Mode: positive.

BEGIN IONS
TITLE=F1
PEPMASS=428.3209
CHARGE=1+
101.096 322 C6H13O+
103.075 160 C5H11O2+
117.091 57 C6H13O2+
129.091 48 C7H13O2+
131.107 227 C7H15O2+
133.086 447 C6H13O3+
145.122 999 C8H17O2+
147.102 122 C7H15O3+
159.138 378 C9H19O2+
177.112 110 C8H17O4+
189.149 227 C10H21O3+
191.128 81 C9H19O4+
203.164 220 C11H23O3+
209.138 44 C9H21O5+
END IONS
Ion C20H46NO8+, likely [M+NH4]+ of C20H42O8; structure open. Class: Organooxygen compounds. Observed at 3.3 min.

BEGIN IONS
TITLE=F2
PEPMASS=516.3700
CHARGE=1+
101.096 247 C6H13O+
103.075 73 C5H11O2+
117.091 103 C6H13O2+
131.107 184 C7H15O2+
133.086 380 C6H13O3+
145.122 999 C8H17O2+
147.102 89 C7H15O3+
159.138 118 C9H19O2+
175.133 48 C9H19O3+
177.112 166 C8H17O4+
189.149 405 C10H21O3+
191.128 75 C9H19O4+
203.164 103 C11H23O3+
499.349 52 C24H51O10+ (loss of NH3)
END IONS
Ion C24H54NO10+, likely [M+NH4]+ of C24H50O10; structure open. Observed at 3.1 min.

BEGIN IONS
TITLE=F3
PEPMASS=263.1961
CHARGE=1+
130.086 341 C6H12NO2+
156.138 122 C9H18NO+
174.149 999 C9H20NO2+ (loss of C3H7NO2)
263.197 315 C12H27N2O4+ precursor
END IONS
Ion C12H27N2O4+, likely [M+H]+ of C12H26N2O4; structure open. Observed at 3.0 min.

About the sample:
Mass spectrometer: LTQ Velos ETD
Run type: pooled QC
Method: LC-MS/MS lipidomics, positive mode
Title: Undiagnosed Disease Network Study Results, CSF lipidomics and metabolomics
